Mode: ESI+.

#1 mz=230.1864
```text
230.186 [100] precursor
156.138 [14] C9H18NO+ (loss of C2H6N2O)
212.175 [13] C11H22N3O+ (loss of H2O)
130.123 [5] C7H16NO+
128.143 [4] C8H18N+
74.072 [4]
170.154 [3] C10H20NO+ (loss of CH4N2O)
121.101 [2] C9H13+
139.165 [2]
112.112 [2] C7H14N+
100.998 [2]
94.894 [1]
```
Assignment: Best ion formula, uncertain: C11H24N3O2+. (p = 0.66). Observed at 2.6 min.

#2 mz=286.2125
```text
286.212 [100] precursor
186.149 [14] C10H20NO2+
268.201 [11] C14H26N3O2+ (loss of H2O)
168.138 [5] C10H18NO+
74.071 [3]
57.045 [1] C2H5N2+
265.981 [1]
247.979 [1]
65.992 [1]
67.101 [1]
```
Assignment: Best ion formula, uncertain: C14H28N3O3+. Another ion of the same compound would help confirm this. (p = 0.51). Observed at 3.3 min.

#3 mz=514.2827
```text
253.195 [100] C19H25+
271.205 [51] C19H27O+
460.251 [20] C26H38NO4S+ (loss of 3 H2O)
335.237 [17] C24H31O+
307.241 [14] C23H31+
126.022 [10] C2H8NO3S+
254.203 [8]
171.117 [7] C13H15+
145.101 [7] C11H13+
159.117 [6] C12H15+
293.226 [6]
147.117 [5] C11H15+
143.085 [5] C11H11+
317.226 [5] C24H29+
```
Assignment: Likely formula C26H43NO7S ([M+H]+, ion C26H44NO7S+). (p = 0.83). Observed at 4.1 min.

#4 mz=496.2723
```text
253.195 [100] C19H25+
460.251 [29] C26H38NO4S+ (loss of 2 H2O)
335.237 [27] C24H31O+
307.242 [23] C23H31+
159.117 [14] C12H15+
126.022 [12] C2H8NO3S+
254.202 [11] C19H26+•
271.205 [10] C19H27O+
317.226 [8] C24H29+
161.132 [8] C12H17+
211.148 [8] C16H19+
213.164 [7] C16H21+
145.101 [7] C11H13+
157.101 [7] C12H13+
```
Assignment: Ion formula C26H42NO6S+; adduct and structure open. Class: Steroids and steroid derivatives. (p = 1.00). Observed at 4.1 min.
Candidates, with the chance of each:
CC(CC(O)C(=O)NCCS(=O)(=O)O)C1CCC2C3C(O)CC4CC(O)CCC4(C)C3CC(O)C12C as [M+H-2H2O]+ (0.11)
CC(CCC(=O)NCCS(=O)(=O)O)C1CCC2C3=CCC4CC(O)CCC4(C)C3CC(=O)C21C as [M+H]+ (in silico) (0.08)
something else (0.81)

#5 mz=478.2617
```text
253.195 [100] C19H25+
271.205 [46] C19H27O+
335.237 [27] C24H31O+
307.242 [22] C23H31+
460.251 [19] C26H38NO4S+ (loss of H2O)
478.261 [16] precursor
126.022 [16] C2H8NO3S+
159.117 [15] C12H15+
145.101 [10] C11H13+
171.117 [9] C13H15+
211.148 [9] C16H19+
143.085 [9] C11H11+
197.132 [8] C15H17+
157.101 [8] C12H13+
```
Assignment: Ion formula C26H40NO5S+; adduct and structure open. (p = 1.00). Observed at 4.1 min.

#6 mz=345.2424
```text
327.232 [100] C22H31O2+ (loss of H2O)
253.195 [63] C19H25+ (loss of C3H8O3)
345.242 [27] precursor
159.117 [15] C12H15+
145.101 [12] C11H13+
171.117 [9] C13H15+
254.203 [8]
309.219 [8]
147.117 [7] C11H15+
143.085 [7]
157.101 [6] C12H13+
107.085 [6] C8H11+
271.205 [5] C19H27O+ (loss of C3H6O2)
217.121 [5] C14H17O2+
```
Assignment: Level 3: related to the [M+H]+ ion of androstanedione, CC12CCC3C(CCC4CC(=O)CCC43C)C1CCC2=O, with +C3H4O (+56.0262 Da). So [M+H]+ of C22H32O3. Treat the relationship as a lead only. Observed at 4.5 min.

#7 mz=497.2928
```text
399.326 [100] C27H43O2+ (loss of H2O4S)
381.315 [54]
417.333 [21]
145.101 [12] C11H13+
363.305 [12]
109.101 [10] C8H13+
81.070 [10] C6H9+
255.211 [10] C19H27+
107.086 [9] C8H11+
253.195 [9] C19H25+
227.180 [8] C17H23+
201.164 [7] C15H21+
121.101 [7] C9H13+
171.116 [7] C13H15+
```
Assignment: Ion formula C27H45O6S+; adduct and structure open. Class: Steroids and steroid derivatives. (p = 1.00). Observed at 4.7 min.

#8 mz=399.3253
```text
381.315 [100] C27H41O+ (loss of H2O)
399.325 [77] precursor
127.112 [57] C8H15O+
109.101 [45] C8H13+
159.117 [32] C12H15+
107.086 [32] C8H11+
147.117 [29] C11H15+
145.101 [28] C11H13+
133.101 [25] C10H13+
201.164 [22] C15H21+
161.132 [21] C12H17+
135.117 [20] C10H15+
121.101 [20] C9H13+
213.164 [20] C16H21+
```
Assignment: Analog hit: 24-oxocholesterol (LMST01010133) | CC(C)C(=O)CCC(C)C1CCC2C3CC=C4CC(O)CCC4(C)C3CCC12C | [M+H-H2O]+ | delta +15.9949 | +O. Ion formula C27H43O2+. Reads as an extra oxygen (hydroxylated or oxidized form). The scaffold is a hypothesis. Observed at 5.0 min.

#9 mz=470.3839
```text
399.326 [100] C27H43O2+ (loss of H9NO3)
417.336 [57] C27H45O3+ (loss of 2 H2O + NH3)
381.315 [39] C27H41O+ (loss of H11NO4)
159.117 [13] C12H15+
145.101 [11] C11H13+
109.101 [11] C8H13+
213.163 [9] C16H21+
147.116 [9] C11H15+
227.179 [8] C17H23+
255.210 [7] C19H27+
95.086 [7] C7H11+
107.085 [6] C8H11+
81.070 [6] C6H9+
161.132 [6] C12H17+
```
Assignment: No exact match. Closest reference: trihydroxycholestanoic acid, CC(CCCC(C)C1CCC2C3C(O)CC4CC(O)CCC4(C)C3CC(O)C12C)C(=O)O ([M+NH4]+ 468.3684), shifted by +2.0157 (+H2). Likely C27H48O5, observed as [M+NH4]+. Most simply two more hydrogens (a reduced form), position undetermined. The link is tentative. Observed at 5.1 min.

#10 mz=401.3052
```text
383.293 [100] C26H39O2+ (loss of H2O)
401.307 [55] precursor
159.116 [34] C12H15+
107.086 [33] C8H11+
145.101 [27] C11H13+
147.117 [25] C11H15+
93.070 [24] C7H9+
119.086 [23] C9H11+
95.085 [23] C7H11+
275.201 [20]
213.164 [19] C16H21+
105.070 [18] C8H9+
227.179 [18] C17H23+
109.101 [16] C8H13+
```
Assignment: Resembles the [M+H-2H2O]+ spectrum of Muricholic acid (CC(CCC(=O)O)C1CCC2C3C(O)C(O)C4CC(O)CCC4(C)C3CCC12C, m/z 373.2737); the precursor differs by +C2H4. Ion formula C26H41O3+. The formula is firmer than the structure. Observed at 5.1 min.

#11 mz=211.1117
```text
211.112 [100] precursor
179.085 [48] C14H11+ (loss of CH4O)
105.034 [41] C7H5O+
119.049 [25] C8H7O+ (loss of C7H8)
91.054 [12] C7H7+
178.077 [11] C14H10+•
105.070 [8] C8H9+
118.041 [2]
```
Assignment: Ion formula C15H15O+; adduct and structure open. (p = 0.98). Observed at 5.2 min.

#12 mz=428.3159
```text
90.055 [100] C3H8NO2+
428.315 [77] precursor
186.991 [26]
84.960 [19]
339.265 [13]
321.258 [12] C24H33+
107.085 [12] C8H11+
172.097 [12] C8H14NO3+
147.117 [12] C11H15+
135.116 [11] C10H15+
369.158 [11]
215.179 [9] C16H23+
175.148 [7] C13H19+
121.101 [7] C9H13+
```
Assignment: Ion formula C27H42NO3+; adduct and structure open. Class: Steroids and steroid derivatives. (p = 0.99). Observed at 5.4 min.

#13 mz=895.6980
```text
459.344 [100] C27H48NaO4+
460.348 [22]
458.330 [16]
461.352 [11]
457.329 [9] C27H46NaO4+
```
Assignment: Ion formula C54H96NaO8+; adduct and structure open. (p = 1.00). Observed at 6.0 min.

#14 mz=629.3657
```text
629.365 [100] precursor
569.344 [82] C32H50NaO7+ (loss of C2H4O2)
509.323 [35] C30H46NaO5+
449.305 [14]
253.195 [6] C19H25+
95.086 [6] C7H11+
445.472 [5]
311.889 [5]
131.086 [4] C10H11+
153.935 [4]
228.007 [4]
148.126 [4]
74.933 [4]
```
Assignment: Likely formula C34H54O9 ([M+Na]+, ion C34H54NaO9+). (p = 0.99). Observed at 7.0 min.
Candidates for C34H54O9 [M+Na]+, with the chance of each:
CC(=O)OCCC(CCC(C)C1CCC2C3C(OC(C)=O)CC4CC(OC(C)=O)CCC4(C)C3CC(O)C12C)OC(C)=O (0.32)
something else (0.68)

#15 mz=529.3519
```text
409.309 [100] C28H41O2+
253.195 [97] C19H25+
95.085 [87] C7H11+
469.332 [57] C30H45O4+ (loss of C2H4O2)
159.117 [56] C12H15+
349.289 [54]
147.117 [54] C11H15+
107.085 [53] C8H11+
145.101 [53] C11H13+
239.179 [53] C18H23+
133.101 [41] C10H13+
199.148 [36] C15H19+
171.117 [36] C13H15+
105.070 [35] C8H9+
```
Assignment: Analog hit: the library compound | CC(=O)OC1CCC2(C)C(C1)CC(OC(C)=O)C1C2CC(O)C2(C)C(C(C)CCCC3COC3)CCC12 | [M+H-H2O]+ | delta +27.9949 | +CO. Ion formula C32H49O6+. The formula is firmer than the structure. Observed at 7.0 min.

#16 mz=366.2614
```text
366.261 [100] precursor
86.060 [23] C4H8NO+
116.071 [18] C5H10NO2+
104.071 [11] C4H10NO2+
154.175 [3]
302.836 [3]
68.037 [3]
78.093 [3]
52.037 [2]
```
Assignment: Ion formula C19H37NNaO4+; adduct and structure open. Another ion of the same compound would help confirm this. (p = 0.97). Observed at 7.1 min.

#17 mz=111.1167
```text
69.070 [100] C5H9+ (loss of C3H6)
55.055 [33] C4H7+ (loss of C4H8)
88.004 [22]
87.004 [19]
97.010 [8]
70.942 [7]
93.070 [5]
88.952 [4]
```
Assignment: Ion formula C8H15+; adduct and structure open. (p = 0.99). Observed at 7.2 min.

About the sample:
Source given for the study: environmental samples
MS platform: Q Exactive
Method: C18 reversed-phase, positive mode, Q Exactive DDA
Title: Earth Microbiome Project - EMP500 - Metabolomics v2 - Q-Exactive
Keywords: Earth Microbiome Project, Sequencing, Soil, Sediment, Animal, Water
